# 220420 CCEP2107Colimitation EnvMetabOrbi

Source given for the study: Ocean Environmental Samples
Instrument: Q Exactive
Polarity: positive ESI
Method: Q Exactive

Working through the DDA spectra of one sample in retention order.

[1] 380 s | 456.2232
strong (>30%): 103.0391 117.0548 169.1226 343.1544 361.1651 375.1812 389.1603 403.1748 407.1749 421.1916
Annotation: Likely formula C22H30O9 ([M+NH4]+, ion C22H34NO9+).
Peak assignments: 103.0391 C4H7O3+; 117.0548 C5H9O3+; 169.1226 C10H17O2+; 343.1544 C20H23O5+; 361.1651 C20H25O6+ (loss of C2H9NO3); 375.1812 C21H27O6+ (loss of CH7NO3); 389.1603 C21H25O7+ (loss of CH9NO2); 403.1748 C22H27O7+ (loss of 2 H2O + NH3)

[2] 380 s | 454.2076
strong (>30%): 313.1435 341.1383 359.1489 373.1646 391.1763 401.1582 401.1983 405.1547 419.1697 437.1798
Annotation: Likely formula C22H28O9 ([M+NH4]+, ion C22H32NO9+).
Peak assignments: 313.1435 C19H21O4+; 341.1383 C20H21O5+; 359.1489 C20H23O6+ (loss of C2H9NO3); 373.1646 C21H25O6+ (loss of CH7NO3); 391.1763 C21H27O7+ (loss of CH5NO2); 405.1547 C21H25O8+ (loss of CH7NO); 419.1697 C22H27O8+ (loss of H2O + NH3)

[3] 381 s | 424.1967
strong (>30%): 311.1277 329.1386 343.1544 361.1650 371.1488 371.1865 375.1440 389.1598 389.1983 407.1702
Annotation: Likely formula C21H26O8 ([M+NH4]+, ion C21H30NO8+).
Peak assignments: 311.1277 C19H19O4+; 329.1386 C19H21O5+ (loss of C2H9NO3); 343.1544 C20H23O5+ (loss of CH7NO3); 361.1650 C20H25O6+ (loss of CH5NO2); 371.1488 C21H23O6+ (loss of 2 H2O + NH3); 375.1440 C20H23O7+ (loss of CH7NO); 389.1598 C21H25O7+ (loss of H2O + NH3); 407.1702 C21H27O8+ (loss of NH3)

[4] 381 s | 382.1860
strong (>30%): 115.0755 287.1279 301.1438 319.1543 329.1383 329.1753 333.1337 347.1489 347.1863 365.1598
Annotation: Likely formula C19H24O7 ([M+NH4]+, ion C19H28NO7+).
Peak assignments: 115.0755 C6H11O2+; 287.1279 C17H19O4+ (loss of C2H9NO3); 301.1438 C18H21O4+ (loss of CH7NO3); 319.1543 C18H23O5+ (loss of CH5NO2); 329.1383 C19H21O5+ (loss of 2 H2O + NH3); 333.1337 C18H21O6+ (loss of CH7NO); 347.1489 C19H23O6+ (loss of H2O + NH3); 365.1598 C19H25O7+ (loss of NH3)

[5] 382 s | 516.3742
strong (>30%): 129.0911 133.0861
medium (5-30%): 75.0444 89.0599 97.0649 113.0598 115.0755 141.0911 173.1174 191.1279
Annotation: Likely formula C24H50O10 ([M+NH4]+, ion C24H54NO10+).
Peak assignments: 75.0444 C3H7O2+; 89.0599 C4H9O2+; 97.0649 C6H9O+; 113.0598 C6H9O2+; 115.0755 C6H11O2+; 129.0911 C7H13O2+; 133.0861 C6H13O3+; 141.0911 C8H13O2+; 173.1174 C9H17O3+; 191.1279 C9H19O4+

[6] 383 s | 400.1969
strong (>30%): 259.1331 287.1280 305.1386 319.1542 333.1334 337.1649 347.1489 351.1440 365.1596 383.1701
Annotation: Likely formula C19H26O8 ([M+NH4]+, ion C19H30NO8+).
Peak assignments: 259.1331 C16H19O3+; 287.1280 C17H19O4+; 305.1386 C17H21O5+ (loss of C2H9NO3); 319.1542 C18H23O5+ (loss of CH7NO3); 333.1334 C18H21O6+ (loss of CH9NO2); 337.1649 C18H25O6+ (loss of CH5NO2); 347.1489 C19H23O6+ (loss of 2 H2O + NH3); 351.1440 C18H23O7+ (loss of CH7NO); 365.1596 C19H25O7+ (loss of H2O + NH3); 383.1701 C19H27O8+ (loss of NH3)

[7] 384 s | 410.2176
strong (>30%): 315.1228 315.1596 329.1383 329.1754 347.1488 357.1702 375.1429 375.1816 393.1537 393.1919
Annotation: Likely formula C21H28O7 ([M+NH4]+, ion C21H32NO7+).
Peak assignments: 315.1228 C18H19O5+ (loss of C3H13NO2); 315.1596 C19H23O4+ (loss of C2H9NO3); 329.1383 C19H21O5+ (loss of C2H11NO2); 329.1754 C20H25O4+ (loss of CH7NO3); 347.1488 C19H23O6+ (loss of C2H9NO); 357.1702 C21H25O5+ (loss of 2 H2O + NH3); 375.1816 C21H27O6+ (loss of H2O + NH3); 393.1919 C21H29O7+ (loss of NH3)

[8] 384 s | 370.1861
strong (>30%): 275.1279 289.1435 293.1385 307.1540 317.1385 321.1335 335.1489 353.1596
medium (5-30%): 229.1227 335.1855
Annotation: Likely formula C18H24O7 ([M+NH4]+, ion C18H28NO7+).
Peak assignments: 229.1227 C15H17O2+; 275.1279 C16H19O4+ (loss of C2H9NO3); 289.1435 C17H21O4+ (loss of CH7NO3); 293.1385 C16H21O5+ (loss of C2H7NO2); 307.1540 C17H23O5+ (loss of CH5NO2); 317.1385 C18H21O5+ (loss of 2 H2O + NH3); 321.1335 C17H21O6+ (loss of CH7NO); 335.1489 C18H23O6+ (loss of H2O + NH3); 353.1596 C18H25O7+ (loss of NH3)

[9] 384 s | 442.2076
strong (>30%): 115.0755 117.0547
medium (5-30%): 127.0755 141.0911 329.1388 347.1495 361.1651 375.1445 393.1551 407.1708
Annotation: Likely formula C21H28O9 ([M+NH4]+, ion C21H32NO9+).
Peak assignments: 115.0755 C6H11O2+; 117.0547 C5H9O3+; 127.0755 C7H11O2+; 141.0911 C8H13O2+; 329.1388 C19H21O5+; 347.1495 C19H23O6+ (loss of C2H9NO3); 361.1651 C20H25O6+ (loss of CH7NO3); 375.1445 C20H23O7+ (loss of CH9NO2); 393.1551 C20H25O8+ (loss of CH7NO); 407.1708 C21H27O8+ (loss of H2O + NH3)

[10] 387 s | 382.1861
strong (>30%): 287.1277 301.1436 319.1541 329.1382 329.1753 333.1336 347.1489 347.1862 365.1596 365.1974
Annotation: Likely formula C19H24O7 ([M+NH4]+, ion C19H28NO7+).
Peak assignments: 287.1277 C17H19O4+ (loss of C2H9NO3); 301.1436 C18H21O4+ (loss of CH7NO3); 319.1541 C18H23O5+ (loss of CH5NO2); 329.1382 C19H21O5+ (loss of 2 H2O + NH3); 333.1336 C18H21O6+ (loss of CH7NO); 347.1489 C19H23O6+ (loss of H2O + NH3); 365.1596 C19H25O7+ (loss of NH3)

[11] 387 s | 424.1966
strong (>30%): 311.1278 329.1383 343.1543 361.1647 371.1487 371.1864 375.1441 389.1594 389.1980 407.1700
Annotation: Likely formula C21H26O8 ([M+NH4]+, ion C21H30NO8+).
Peak assignments: 311.1278 C19H19O4+; 329.1383 C19H21O5+ (loss of C2H9NO3); 343.1543 C20H23O5+ (loss of CH7NO3); 361.1647 C20H25O6+ (loss of CH5NO2); 371.1487 C21H23O6+ (loss of 2 H2O + NH3); 375.1441 C20H23O7+ (loss of CH7NO); 389.1594 C21H25O7+ (loss of H2O + NH3); 407.1700 C21H27O8+ (loss of NH3)

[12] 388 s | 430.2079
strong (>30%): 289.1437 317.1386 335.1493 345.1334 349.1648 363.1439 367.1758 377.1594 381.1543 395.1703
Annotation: Likely formula C20H28O9 ([M+NH4]+, ion C20H32NO9+).
Peak assignments: 289.1437 C17H21O4+; 317.1386 C18H21O5+; 335.1493 C18H23O6+ (loss of C2H9NO3); 345.1334 C19H21O6+ (loss of CH11NO3); 349.1648 C19H25O6+ (loss of CH7NO3); 363.1439 C19H23O7+ (loss of CH9NO2); 367.1758 C19H27O7+ (loss of CH5NO2); 377.1594 C20H25O7+ (loss of 2 H2O + NH3); 381.1543 C19H25O8+ (loss of CH7NO); 395.1703 C20H27O8+ (loss of H2O + NH3)

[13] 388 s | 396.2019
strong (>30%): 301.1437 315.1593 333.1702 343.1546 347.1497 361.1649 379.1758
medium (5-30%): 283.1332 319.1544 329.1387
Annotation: Likely formula C20H26O7 ([M+NH4]+, ion C20H30NO7+).
Peak assignments: 283.1332 C18H19O3+; 301.1437 C18H21O4+ (loss of C2H9NO3); 315.1593 C19H23O4+ (loss of CH7NO3); 319.1544 C18H23O5+ (loss of C2H7NO2); 329.1387 C19H21O5+ (loss of CH9NO2); 333.1702 C19H25O5+ (loss of CH5NO2); 343.1546 C20H23O5+ (loss of 2 H2O + NH3); 347.1497 C19H23O6+ (loss of CH7NO); 361.1649 C20H25O6+ (loss of H2O + NH3); 379.1758 C20H27O7+ (loss of NH3)

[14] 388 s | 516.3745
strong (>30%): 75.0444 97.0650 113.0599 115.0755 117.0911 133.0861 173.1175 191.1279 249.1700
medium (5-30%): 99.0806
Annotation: Likely formula C24H50O10 ([M+NH4]+, ion C24H54NO10+).
Peak assignments: 75.0444 C3H7O2+; 97.0650 C6H9O+; 99.0806 C6H11O+; 113.0599 C6H9O2+; 115.0755 C6H11O2+; 117.0911 C6H13O2+; 133.0861 C6H13O3+; 173.1175 C9H17O3+; 191.1279 C9H19O4+; 249.1700 C12H25O5+

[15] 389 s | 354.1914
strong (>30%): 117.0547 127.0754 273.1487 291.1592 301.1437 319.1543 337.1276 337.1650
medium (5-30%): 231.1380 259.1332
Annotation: Likely formula C18H24O6 ([M+NH4]+, ion C18H28NO6+).
Peak assignments: 117.0547 C5H9O3+; 127.0754 C7H11O2+; 231.1380 C15H19O2+; 259.1332 C16H19O3+ (loss of C2H9NO3); 273.1487 C17H21O3+ (loss of CH7NO3); 291.1592 C17H23O4+ (loss of CH5NO2); 301.1437 C18H21O4+ (loss of 2 H2O + NH3); 319.1543 C18H23O5+ (loss of H2O + NH3); 337.1650 C18H25O6+ (loss of NH3)

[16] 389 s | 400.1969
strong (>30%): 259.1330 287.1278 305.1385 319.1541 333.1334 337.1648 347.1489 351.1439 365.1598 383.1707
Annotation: Likely formula C19H26O8 ([M+NH4]+, ion C19H30NO8+).
Peak assignments: 259.1330 C16H19O3+; 287.1278 C17H19O4+; 305.1385 C17H21O5+ (loss of C2H9NO3); 319.1541 C18H23O5+ (loss of CH7NO3); 333.1334 C18H21O6+ (loss of CH9NO2); 337.1648 C18H25O6+ (loss of CH5NO2); 347.1489 C19H23O6+ (loss of 2 H2O + NH3); 351.1439 C18H23O7+ (loss of CH7NO); 365.1598 C19H25O7+ (loss of H2O + NH3); 383.1707 C19H27O8+ (loss of NH3)

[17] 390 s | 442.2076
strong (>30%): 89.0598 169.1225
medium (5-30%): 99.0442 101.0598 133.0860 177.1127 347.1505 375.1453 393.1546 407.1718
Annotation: Likely formula C21H28O9 ([M+NH4]+, ion C21H32NO9+).
Peak assignments: 89.0598 C4H9O2+; 99.0442 C5H7O2+; 101.0598 C5H9O2+; 133.0860 C6H13O3+; 169.1225 C10H17O2+; 177.1127 C8H17O4+; 375.1453 C20H23O7+ (loss of CH9NO2); 393.1546 C20H25O8+ (loss of CH7NO)

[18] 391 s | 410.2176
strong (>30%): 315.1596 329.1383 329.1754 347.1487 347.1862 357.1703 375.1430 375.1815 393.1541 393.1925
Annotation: Likely formula C21H28O7 ([M+NH4]+, ion C21H32NO7+).
Peak assignments: 315.1596 C19H23O4+ (loss of C2H9NO3); 329.1383 C19H21O5+ (loss of C2H11NO2); 329.1754 C20H25O4+ (loss of CH7NO3); 347.1487 C19H23O6+ (loss of C2H9NO); 347.1862 C20H27O5+ (loss of CH5NO2); 357.1703 C21H25O5+ (loss of 2 H2O + NH3); 375.1815 C21H27O6+ (loss of H2O + NH3)

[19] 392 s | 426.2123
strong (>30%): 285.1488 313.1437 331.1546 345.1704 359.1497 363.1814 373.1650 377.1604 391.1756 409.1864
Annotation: Likely formula C21H28O8 ([M+NH4]+, ion C21H32NO8+).
Peak assignments: 285.1488 C18H21O3+; 313.1437 C19H21O4+; 331.1546 C19H23O5+ (loss of C2H9NO3); 345.1704 C20H25O5+ (loss of CH7NO3); 359.1497 C20H23O6+ (loss of CH9NO2); 363.1814 C20H27O6+ (loss of CH5NO2); 373.1650 C21H25O6+ (loss of 2 H2O + NH3); 377.1604 C20H25O7+ (loss of CH7NO); 391.1756 C21H27O7+ (loss of H2O + NH3); 409.1864 C21H29O8+ (loss of NH3)

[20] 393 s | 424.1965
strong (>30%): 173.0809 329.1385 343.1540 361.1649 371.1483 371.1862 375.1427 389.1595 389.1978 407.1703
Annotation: Likely formula C21H26O8 ([M+NH4]+, ion C21H30NO8+).
Peak assignments: 173.0809 C8H13O4+; 329.1385 C19H21O5+ (loss of C2H9NO3); 343.1540 C20H23O5+ (loss of CH7NO3); 361.1649 C20H25O6+ (loss of CH5NO2); 371.1483 C21H23O6+ (loss of 2 H2O + NH3); 389.1595 C21H25O7+ (loss of H2O + NH3); 407.1703 C21H27O8+ (loss of NH3)

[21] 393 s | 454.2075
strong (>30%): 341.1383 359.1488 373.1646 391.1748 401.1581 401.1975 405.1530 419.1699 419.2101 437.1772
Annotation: Likely formula C22H28O9 ([M+NH4]+, ion C22H32NO9+).
Peak assignments: 341.1383 C20H21O5+; 359.1488 C20H23O6+ (loss of C2H9NO3); 373.1646 C21H25O6+ (loss of CH7NO3); 391.1748 C21H27O7+ (loss of CH5NO2); 419.1699 C22H27O8+ (loss of H2O + NH3)

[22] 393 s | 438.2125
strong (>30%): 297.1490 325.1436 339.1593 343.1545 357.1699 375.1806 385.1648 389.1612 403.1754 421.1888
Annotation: Likely formula C22H28O8 ([M+NH4]+, ion C22H32NO8+).
Peak assignments: 297.1490 C19H21O3+; 325.1436 C20H21O4+; 339.1593 C21H23O4+ (loss of CH9NO4); 343.1545 C20H23O5+ (loss of C2H9NO3); 357.1699 C21H25O5+ (loss of CH7NO3); 375.1806 C21H27O6+ (loss of CH5NO2); 385.1648 C22H25O6+ (loss of 2 H2O + NH3); 403.1754 C22H27O7+ (loss of H2O + NH3)

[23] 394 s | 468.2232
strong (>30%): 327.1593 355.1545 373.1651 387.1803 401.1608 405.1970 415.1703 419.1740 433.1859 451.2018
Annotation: Likely formula C23H30O9 ([M+NH4]+, ion C23H34NO9+).
Peak assignments: 327.1593 C20H23O4+; 355.1545 C21H23O5+; 373.1651 C21H25O6+ (loss of C2H9NO3); 387.1803 C22H27O6+ (loss of CH7NO3); 401.1608 C22H25O7+ (loss of CH9NO2); 433.1859 C23H29O8+ (loss of H2O + NH3)

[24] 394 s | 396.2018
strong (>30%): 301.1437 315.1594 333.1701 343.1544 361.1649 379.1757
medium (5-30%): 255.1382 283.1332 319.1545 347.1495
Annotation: Likely formula C20H26O7 ([M+NH4]+, ion C20H30NO7+).
Peak assignments: 255.1382 C17H19O2+; 283.1332 C18H19O3+; 301.1437 C18H21O4+ (loss of C2H9NO3); 315.1594 C19H23O4+ (loss of CH7NO3); 319.1545 C18H23O5+ (loss of C2H7NO2); 333.1701 C19H25O5+ (loss of CH5NO2); 343.1544 C20H23O5+ (loss of 2 H2O + NH3); 347.1495 C19H23O6+ (loss of CH7NO); 361.1649 C20H25O6+ (loss of H2O + NH3); 379.1757 C20H27O7+ (loss of NH3)

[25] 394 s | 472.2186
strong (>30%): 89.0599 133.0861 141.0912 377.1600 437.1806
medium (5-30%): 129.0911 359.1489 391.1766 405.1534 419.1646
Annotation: Likely formula C22H30O10 ([M+NH4]+, ion C22H34NO10+).
Peak assignments: 89.0599 C4H9O2+; 129.0911 C7H13O2+; 133.0861 C6H13O3+; 141.0912 C8H13O2+; 359.1489 C20H23O6+; 377.1600 C20H25O7+ (loss of C2H9NO3); 391.1766 C21H27O7+ (loss of CH7NO3); 437.1806 C22H29O9+ (loss of H2O + NH3)

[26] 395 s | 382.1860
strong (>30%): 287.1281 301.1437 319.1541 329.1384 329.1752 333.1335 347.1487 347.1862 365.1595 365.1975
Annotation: Likely formula C19H24O7 ([M+NH4]+, ion C19H28NO7+).
Peak assignments: 287.1281 C17H19O4+ (loss of C2H9NO3); 301.1437 C18H21O4+ (loss of CH7NO3); 319.1541 C18H23O5+ (loss of CH5NO2); 329.1384 C19H21O5+ (loss of 2 H2O + NH3); 333.1335 C18H21O6+ (loss of CH7NO); 347.1487 C19H23O6+ (loss of H2O + NH3); 365.1595 C19H25O7+ (loss of NH3)

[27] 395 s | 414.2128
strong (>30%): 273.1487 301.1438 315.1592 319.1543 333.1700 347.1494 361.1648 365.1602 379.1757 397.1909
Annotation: Likely formula C20H28O8 ([M+NH4]+, ion C20H32NO8+).
Peak assignments: 273.1487 C17H21O3+; 301.1438 C18H21O4+; 315.1592 C19H23O4+ (loss of CH9NO4); 319.1543 C18H23O5+ (loss of C2H9NO3); 333.1700 C19H25O5+ (loss of CH7NO3); 347.1494 C19H23O6+ (loss of CH9NO2); 361.1648 C20H25O6+ (loss of 2 H2O + NH3); 365.1602 C19H25O7+ (loss of CH7NO); 379.1757 C20H27O7+ (loss of H2O + NH3)

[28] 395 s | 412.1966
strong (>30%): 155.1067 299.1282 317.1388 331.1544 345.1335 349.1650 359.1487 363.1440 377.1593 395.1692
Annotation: Likely formula C20H26O8 ([M+NH4]+, ion C20H30NO8+).
Peak assignments: 155.1067 C9H15O2+; 299.1282 C18H19O4+; 317.1388 C18H21O5+ (loss of C2H9NO3); 331.1544 C19H23O5+ (loss of CH7NO3); 345.1335 C19H21O6+ (loss of CH9NO2); 349.1650 C19H25O6+ (loss of CH5NO2); 359.1487 C20H23O6+ (loss of 2 H2O + NH3); 363.1440 C19H23O7+ (loss of CH7NO); 377.1593 C20H25O7+ (loss of H2O + NH3)

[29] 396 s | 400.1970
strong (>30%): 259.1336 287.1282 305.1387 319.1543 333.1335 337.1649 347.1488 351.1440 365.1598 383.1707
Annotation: Likely formula C19H26O8 ([M+NH4]+, ion C19H30NO8+).
Peak assignments: 259.1336 C16H19O3+; 287.1282 C17H19O4+; 305.1387 C17H21O5+ (loss of C2H9NO3); 319.1543 C18H23O5+ (loss of CH7NO3); 333.1335 C18H21O6+ (loss of CH9NO2); 337.1649 C18H25O6+ (loss of CH5NO2); 347.1488 C19H23O6+ (loss of 2 H2O + NH3); 351.1440 C18H23O7+ (loss of CH7NO); 365.1598 C19H25O7+ (loss of H2O + NH3); 383.1707 C19H27O8+ (loss of NH3)

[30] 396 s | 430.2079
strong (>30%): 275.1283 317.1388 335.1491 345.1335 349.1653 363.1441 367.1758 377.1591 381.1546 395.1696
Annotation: Likely formula C20H28O9 ([M+NH4]+, ion C20H32NO9+).
Peak assignments: 317.1388 C18H21O5+; 335.1491 C18H23O6+ (loss of C2H9NO3); 345.1335 C19H21O6+ (loss of CH11NO3); 349.1653 C19H25O6+ (loss of CH7NO3); 363.1441 C19H23O7+ (loss of CH9NO2); 367.1758 C19H27O7+ (loss of CH5NO2); 377.1591 C20H25O7+ (loss of 2 H2O + NH3); 381.1546 C19H25O8+ (loss of CH7NO); 395.1696 C20H27O8+ (loss of H2O + NH3)

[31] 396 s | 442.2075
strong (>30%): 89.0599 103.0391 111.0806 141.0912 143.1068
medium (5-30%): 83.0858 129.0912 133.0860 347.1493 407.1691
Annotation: Likely formula C21H28O9 ([M+NH4]+, ion C21H32NO9+).
Peak assignments: 83.0858 C6H11+; 89.0599 C4H9O2+; 103.0391 C4H7O3+; 111.0806 C7H11O+; 129.0912 C7H13O2+; 133.0860 C6H13O3+; 141.0912 C8H13O2+; 143.1068 C8H15O2+; 347.1493 C19H23O6+ (loss of C2H9NO3)

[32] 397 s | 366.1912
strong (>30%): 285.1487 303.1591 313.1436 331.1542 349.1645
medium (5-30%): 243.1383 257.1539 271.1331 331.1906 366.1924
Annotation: The ion is C19H28NO6+.
Peak assignments: 243.1383 C16H19O2+; 257.1539 C17H21O2+; 271.1331 C17H19O3+ (loss of C2H9NO3); 285.1487 C18H21O3+ (loss of CH7NO3); 303.1591 C18H23O4+ (loss of CH5NO2); 313.1436 C19H21O4+ (loss of 2 H2O + NH3); 331.1542 C19H23O5+ (loss of H2O + NH3); 349.1645 C19H25O6+ (loss of NH3); 366.1924 C19H28NO6+ precursor

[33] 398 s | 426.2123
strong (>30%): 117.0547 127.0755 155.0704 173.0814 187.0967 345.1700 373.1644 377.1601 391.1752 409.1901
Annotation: Likely formula C21H28O8 ([M+NH4]+, ion C21H32NO8+).
Peak assignments: 117.0547 C5H9O3+; 127.0755 C7H11O2+; 155.0704 C8H11O3+; 173.0814 C8H13O4+; 187.0967 C9H15O4+; 345.1700 C20H25O5+ (loss of CH7NO3); 373.1644 C21H25O6+ (loss of 2 H2O + NH3); 377.1601 C20H25O7+ (loss of CH7NO); 391.1752 C21H27O7+ (loss of H2O + NH3)

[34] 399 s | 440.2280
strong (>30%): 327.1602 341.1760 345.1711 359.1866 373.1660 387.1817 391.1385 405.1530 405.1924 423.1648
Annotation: Likely formula C22H30O8 ([M+NH4]+, ion C22H34NO8+).
Peak assignments: 327.1602 C20H23O4+; 341.1760 C21H25O4+ (loss of CH9NO4); 345.1711 C20H25O5+ (loss of C2H9NO3); 359.1866 C21H27O5+ (loss of CH7NO3); 373.1660 C21H25O6+ (loss of CH9NO2); 387.1817 C22H27O6+ (loss of 2 H2O + NH3); 405.1924 C22H29O7+ (loss of H2O + NH3)

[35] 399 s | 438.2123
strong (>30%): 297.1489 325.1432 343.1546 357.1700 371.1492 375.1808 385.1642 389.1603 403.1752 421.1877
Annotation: Likely formula C22H28O8 ([M+NH4]+, ion C22H32NO8+).
Peak assignments: 297.1489 C19H21O3+; 325.1432 C20H21O4+; 343.1546 C20H23O5+ (loss of C2H9NO3); 357.1700 C21H25O5+ (loss of CH7NO3); 371.1492 C21H23O6+ (loss of CH9NO2); 375.1808 C21H27O6+ (loss of CH5NO2); 385.1642 C22H25O6+ (loss of 2 H2O + NH3); 389.1603 C21H25O7+ (loss of CH7NO); 403.1752 C22H27O7+ (loss of H2O + NH3)

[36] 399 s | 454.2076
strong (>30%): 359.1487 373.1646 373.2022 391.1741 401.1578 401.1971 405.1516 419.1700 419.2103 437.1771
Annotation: Likely formula C22H28O9 ([M+NH4]+, ion C22H32NO9+).
Peak assignments: 359.1487 C20H23O6+ (loss of C2H9NO3); 373.1646 C21H25O6+ (loss of CH7NO3); 419.1700 C22H27O8+ (loss of H2O + NH3)

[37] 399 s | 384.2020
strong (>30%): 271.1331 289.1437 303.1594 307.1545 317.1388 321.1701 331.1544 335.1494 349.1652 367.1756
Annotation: Likely formula C19H26O7 ([M+NH4]+, ion C19H30NO7+).
Peak assignments: 271.1331 C17H19O3+; 289.1437 C17H21O4+ (loss of C2H9NO3); 303.1594 C18H23O4+ (loss of CH7NO3); 307.1545 C17H23O5+ (loss of C2H7NO2); 317.1388 C18H21O5+ (loss of CH9NO2); 321.1701 C18H25O5+ (loss of CH5NO2); 331.1544 C19H23O5+ (loss of 2 H2O + NH3); 335.1494 C18H23O6+ (loss of CH7NO); 349.1652 C19H25O6+ (loss of H2O + NH3); 367.1756 C19H27O7+ (loss of NH3)

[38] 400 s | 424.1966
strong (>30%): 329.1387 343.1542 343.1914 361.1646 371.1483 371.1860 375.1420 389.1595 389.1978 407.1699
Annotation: Likely formula C21H26O8 ([M+NH4]+, ion C21H30NO8+).
Peak assignments: 329.1387 C19H21O5+ (loss of C2H9NO3); 343.1542 C20H23O5+ (loss of CH7NO3); 361.1646 C20H25O6+ (loss of CH5NO2); 371.1483 C21H23O6+ (loss of 2 H2O + NH3); 389.1595 C21H25O7+ (loss of H2O + NH3); 407.1699 C21H27O8+ (loss of NH3)
